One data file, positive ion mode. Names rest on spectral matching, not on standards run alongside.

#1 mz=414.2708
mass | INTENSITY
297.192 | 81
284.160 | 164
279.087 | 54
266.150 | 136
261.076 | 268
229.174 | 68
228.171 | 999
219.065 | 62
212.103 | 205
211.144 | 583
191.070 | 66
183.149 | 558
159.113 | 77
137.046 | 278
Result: C19H36N5O5+; most likely C19H35N5O5 as [M+H]+. No structure assigned. RT 157 s.
Annotated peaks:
  297.192 = C14H25N4O3+
  284.160 = C13H22N3O4+
  266.150 = C13H20N3O3+
  228.171 = C11H22N3O2+
  219.065 = C12H11O4+
  212.103 = C9H14N3O3+
  211.144 = C11H19N2O2+
  191.070 = C11H11O3+
  183.149 = C10H19N2O+
  159.113 = C7H15N2O2+
  137.046 = C5H5N4O+

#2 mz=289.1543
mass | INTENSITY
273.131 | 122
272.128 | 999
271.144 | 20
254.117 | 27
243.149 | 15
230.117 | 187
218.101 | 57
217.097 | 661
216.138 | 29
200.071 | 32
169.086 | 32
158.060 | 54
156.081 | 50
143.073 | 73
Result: C16H21N2O3+; most likely C16H20N2O3 as [M+H]+. No structure assigned. RT 157 s.
Annotated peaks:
  272.128 = C16H18NO3+
  230.117 = C14H16NO2+
  217.097 = C12H13N2O2+
  158.060 = C10H8NO+
  156.081 = C11H10N+

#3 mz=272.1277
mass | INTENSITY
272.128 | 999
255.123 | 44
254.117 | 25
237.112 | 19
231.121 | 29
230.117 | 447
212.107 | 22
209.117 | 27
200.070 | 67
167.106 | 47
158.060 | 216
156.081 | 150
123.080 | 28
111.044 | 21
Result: Ion formula C16H18NO3+; adduct and structure open. RT 157 s.
Annotated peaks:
  272.128 = precursor
  254.117 = C16H16NO2+
  230.117 = C14H16NO2+
  212.107 = C14H14NO+
  200.070 = C12H10NO2+
  167.106 = C10H15O2+
  158.060 = C10H8NO+
  156.081 = C11H10N+
  123.080 = C8H11O+
  111.044 = C6H7O2+

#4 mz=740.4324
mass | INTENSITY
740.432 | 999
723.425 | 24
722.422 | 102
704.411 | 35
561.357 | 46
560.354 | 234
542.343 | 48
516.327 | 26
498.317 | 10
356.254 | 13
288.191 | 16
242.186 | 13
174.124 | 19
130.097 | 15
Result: Best formula C39H55F2N7O5 as [M+H]+; not identified further. RT 170 s.
Annotated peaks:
  740.432 = precursor
  722.422 = C39H54F2N7O4+
  704.411 = C39H52F2N7O3+
  288.191 = C13H26N3O4+
  242.186 = C12H24N3O2+
  174.124 = C7H16N3O2+
  130.097 = C5H12N3O+

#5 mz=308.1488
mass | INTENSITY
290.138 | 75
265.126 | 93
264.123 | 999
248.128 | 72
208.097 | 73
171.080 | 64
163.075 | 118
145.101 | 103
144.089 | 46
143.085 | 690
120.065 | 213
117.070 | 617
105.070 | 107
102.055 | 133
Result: C16H22NO5+; most likely C16H21NO5 as [M+H]+. No structure assigned. RT 194 s.
Annotated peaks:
  290.138 = C16H20NO4+
  264.123 = C14H18NO4+
  248.128 = C14H18NO3+
  208.097 = C11H14NO3+
  171.080 = C12H11O+
  163.075 = C10H11O2+
  145.101 = C11H13+
  143.085 = C11H11+
  120.065 = C4H10NO3+
  117.070 = C9H9+
  105.070 = C8H9+
  102.055 = C4H8NO2+

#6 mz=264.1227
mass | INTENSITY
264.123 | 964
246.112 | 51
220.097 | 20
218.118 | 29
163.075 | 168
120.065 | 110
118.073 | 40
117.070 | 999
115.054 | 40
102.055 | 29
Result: Ion formula C14H18NO4+; adduct and structure open. RT 195 s.
Annotated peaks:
  264.123 = precursor
  246.112 = C14H16NO3+
  163.075 = C10H11O2+
  120.065 = C4H10NO3+
  117.070 = C9H9+

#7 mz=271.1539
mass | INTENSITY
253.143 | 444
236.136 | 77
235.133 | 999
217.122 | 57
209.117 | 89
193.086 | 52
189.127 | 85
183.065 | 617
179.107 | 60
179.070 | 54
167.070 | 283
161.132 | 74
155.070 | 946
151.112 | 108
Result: Ion formula C14H23O5+; adduct and structure open. RT 198 s.
Annotated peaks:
  253.143 = C14H21O4+
  235.133 = C14H19O3+
  217.122 = C14H17O2+
  209.117 = C12H17O3+
  193.086 = C11H13O3+
  189.127 = C13H17O+
  183.065 = C9H11O4+
  179.107 = C11H15O2+
  167.070 = C9H11O3+
  161.132 = C12H17+
  155.070 = C8H11O3+
  151.112 = C10H15O+

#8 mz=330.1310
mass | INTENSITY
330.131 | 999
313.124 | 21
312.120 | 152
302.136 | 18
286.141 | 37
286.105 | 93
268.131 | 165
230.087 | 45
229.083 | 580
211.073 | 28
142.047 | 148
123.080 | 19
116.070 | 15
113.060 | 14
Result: C16H21NNaO5+; most likely C16H21NO5 as [M+Na]+. No structure assigned. Likely class: Carboxylic acids and derivatives. RT 211 s.
Annotated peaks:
  330.131 = precursor
  312.120 = C16H19NNaO4+
  286.141 = C15H21NNaO3+
  286.105 = C14H17NNaO4+
  268.131 = C15H19NNaO2+
  229.083 = C12H14NaO3+
  211.073 = C12H12NaO2+
  142.047 = C4H9NNaO3+

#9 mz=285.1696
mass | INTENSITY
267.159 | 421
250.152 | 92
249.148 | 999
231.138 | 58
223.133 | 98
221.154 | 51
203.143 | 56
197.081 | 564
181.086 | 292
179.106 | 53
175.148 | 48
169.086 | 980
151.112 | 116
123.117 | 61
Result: Ion formula C15H25O5+; adduct and structure open. RT 218 s.
Annotated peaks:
  267.159 = C15H23O4+
  249.148 = C15H21O3+
  231.138 = C15H19O2+
  223.133 = C13H19O3+
  221.154 = C14H21O2+
  203.143 = C14H19O+
  197.081 = C10H13O4+
  181.086 = C10H13O3+
  179.106 = C11H15O2+
  175.148 = C13H19+
  169.086 = C9H13O3+
  151.112 = C10H15O+
  123.117 = C9H15+

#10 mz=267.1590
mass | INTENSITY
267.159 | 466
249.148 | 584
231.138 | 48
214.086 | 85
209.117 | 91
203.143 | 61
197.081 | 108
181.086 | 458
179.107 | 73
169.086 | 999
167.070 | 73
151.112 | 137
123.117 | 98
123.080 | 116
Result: Ion formula C15H23O4+; adduct and structure open. May be an in-source fragment of scan 9. RT 219 s.
Annotated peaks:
  267.159 = precursor
  249.148 = C15H21O3+
  231.138 = C15H19O2+
  209.117 = C12H17O3+
  203.143 = C14H19O+
  197.081 = C10H13O4+
  181.086 = C10H13O3+
  179.107 = C11H15O2+
  169.086 = C9H13O3+
  167.070 = C9H11O3+
  151.112 = C10H15O+
  123.117 = C9H15+
  123.080 = C8H11O+

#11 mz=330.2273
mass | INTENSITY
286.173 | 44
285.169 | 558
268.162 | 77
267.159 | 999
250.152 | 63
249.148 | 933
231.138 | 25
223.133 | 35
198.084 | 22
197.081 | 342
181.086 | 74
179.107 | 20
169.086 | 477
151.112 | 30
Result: C17H32NO5+; most likely C17H28O5 as [M+NH4]+. No structure assigned. RT 219 s.
Annotated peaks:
  285.169 = C15H25O5+
  267.159 = C15H23O4+
  249.148 = C15H21O3+
  181.086 = C10H13O3+
  169.086 = C9H13O3+

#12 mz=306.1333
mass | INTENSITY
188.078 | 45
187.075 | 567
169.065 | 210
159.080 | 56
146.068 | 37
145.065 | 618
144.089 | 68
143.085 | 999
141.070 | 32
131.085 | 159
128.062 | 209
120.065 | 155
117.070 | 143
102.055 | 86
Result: C16H20NO5+; most likely C16H19NO5 as [M+H]+. No structure assigned. RT 226 s.
Annotated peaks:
  187.075 = C12H11O2+
  169.065 = C12H9O+
  159.080 = C11H11O+
  145.065 = C10H9O+
  143.085 = C11H11+
  131.085 = C10H11+
  128.062 = C10H8+•
  120.065 = C4H10NO3+
  117.070 = C9H9+
  102.055 = C4H8NO2+

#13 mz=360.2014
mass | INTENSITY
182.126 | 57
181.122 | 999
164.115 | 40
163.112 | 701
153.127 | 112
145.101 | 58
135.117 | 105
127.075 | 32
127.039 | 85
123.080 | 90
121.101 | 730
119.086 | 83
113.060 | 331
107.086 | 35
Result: Ion formula C17H30NO7+; adduct and structure open. RT 260 s.
Annotated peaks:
  181.122 = C11H17O2+
  163.112 = C11H15O+
  153.127 = C10H17O+
  145.101 = C11H13+
  135.117 = C10H15+
  127.039 = C6H7O3+
  123.080 = C8H11O+
  121.101 = C9H13+
  119.086 = C9H11+
  113.060 = C6H9O2+

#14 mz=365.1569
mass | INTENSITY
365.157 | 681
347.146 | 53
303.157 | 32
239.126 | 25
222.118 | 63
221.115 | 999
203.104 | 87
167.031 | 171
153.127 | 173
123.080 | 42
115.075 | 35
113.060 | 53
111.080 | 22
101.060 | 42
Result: C17H26NaO7+; most likely C17H26O7 as [M+Na]+. No structure assigned. RT 260 s.
Annotated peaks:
  365.157 = precursor
  347.146 = C17H24NaO6+
  221.115 = C11H18NaO3+
  203.104 = C11H16NaO2+
  167.031 = C6H8NaO4+
  153.127 = C10H17O+
  123.080 = C8H11O+
  113.060 = C6H9O2+
  101.060 = C5H9O2+

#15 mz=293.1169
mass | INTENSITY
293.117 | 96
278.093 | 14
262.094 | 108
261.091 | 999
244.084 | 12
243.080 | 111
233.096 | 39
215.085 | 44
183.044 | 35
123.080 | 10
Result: Ion formula C19H17O3+; adduct and structure open. RT 261 s.
Annotated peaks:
  293.117 = precursor
  261.091 = C18H13O2+
  243.080 = C18H11O+
  215.085 = C17H11+

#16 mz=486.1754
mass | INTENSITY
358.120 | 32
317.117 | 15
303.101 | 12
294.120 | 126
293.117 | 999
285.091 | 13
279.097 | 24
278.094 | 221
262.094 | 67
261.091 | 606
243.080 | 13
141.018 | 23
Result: [M+NH4]+ of C25H24O9. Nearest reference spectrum Echoside B, COc1c(-c2ccccc2)cc(OC2OC(C(=O)O)C(O)C(O)C2O)c(-c2ccccc2)c1O; the fit is partial, so an isomer is as likely. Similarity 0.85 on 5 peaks. RT 261 s.
Annotated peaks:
  317.117 = C21H17O3+
  293.117 = C19H17O3+
  278.094 = C18H14O3+•
  261.091 = C18H13O2+

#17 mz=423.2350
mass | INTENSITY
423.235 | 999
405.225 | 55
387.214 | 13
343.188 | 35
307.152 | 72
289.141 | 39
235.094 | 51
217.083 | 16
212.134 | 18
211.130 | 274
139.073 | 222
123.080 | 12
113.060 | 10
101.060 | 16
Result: C21H36NaO7+; most likely C21H36O7 as [M+Na]+. No structure assigned. RT 273 s.
Annotated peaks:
  423.235 = precursor
  405.225 = C21H34NaO6+
  307.152 = C15H24NaO5+
  289.141 = C15H22NaO4+
  235.094 = C11H16NaO4+
  217.083 = C11H14NaO3+
  211.130 = C10H20NaO3+
  139.073 = C6H12NaO2+
  123.080 = C8H11O+
  101.060 = C5H9O2+

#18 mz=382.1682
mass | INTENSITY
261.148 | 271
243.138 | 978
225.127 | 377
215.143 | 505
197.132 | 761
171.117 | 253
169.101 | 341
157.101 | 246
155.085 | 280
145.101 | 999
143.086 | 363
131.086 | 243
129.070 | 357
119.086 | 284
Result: Ion formula C19H28NO5S+; adduct and structure open. RT 288 s.
Annotated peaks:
  261.148 = C16H21O3+
  243.138 = C16H19O2+
  225.127 = C16H17O+
  215.143 = C15H19O+
  197.132 = C15H17+
  171.117 = C13H15+
  169.101 = C13H13+
  157.101 = C12H13+
  155.085 = C12H11+
  145.101 = C11H13+
  143.086 = C11H11+
  131.086 = C10H11+
  129.070 = C10H9+
  119.086 = C9H11+

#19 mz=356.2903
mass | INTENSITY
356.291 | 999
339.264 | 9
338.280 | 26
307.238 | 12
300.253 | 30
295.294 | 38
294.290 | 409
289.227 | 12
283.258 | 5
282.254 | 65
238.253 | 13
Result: C19H38N3O3+; most likely C19H37N3O3 as [M+H]+. No structure assigned. RT 289 s.
Annotated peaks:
  356.291 = precursor
  338.280 = C19H36N3O2+
  300.253 = C17H34NO3+
  294.290 = C18H36N3+
  282.254 = C16H32N3O+

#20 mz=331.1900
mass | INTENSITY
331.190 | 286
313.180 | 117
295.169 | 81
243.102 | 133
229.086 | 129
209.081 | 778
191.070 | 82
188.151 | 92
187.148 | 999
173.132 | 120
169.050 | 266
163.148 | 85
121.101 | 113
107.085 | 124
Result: Ion formula C20H27O4+; adduct and structure open. RT 303 s.
Annotated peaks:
  331.190 = precursor
  313.180 = C20H25O3+
  295.169 = C20H23O2+
  243.102 = C15H15O3+
  229.086 = C14H13O3+
  209.081 = C11H13O4+
  191.070 = C11H11O3+
  187.148 = C14H19+
  173.132 = C13H17+
  169.050 = C8H9O4+
  163.148 = C12H19+
  121.101 = C9H13+
  107.085 = C8H11+

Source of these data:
Species: Streptomyces sp.
MS platform: Q Exactive
Preparation in this study: Strains grown 14 days at 28 C on solid ISP-2 in 96-deep-well plates, extracted with methanol by sonication, dried, redissolved in 50% methanol. Kinetex C18 UHPLC, Q Exactive, positive mode DDA.
Sample: time: 14 days; extract: methanol; method: C18 reversed phase, positive mode DDA, Q Exactive; material: culture extract; medium: ISP-2 agar
Data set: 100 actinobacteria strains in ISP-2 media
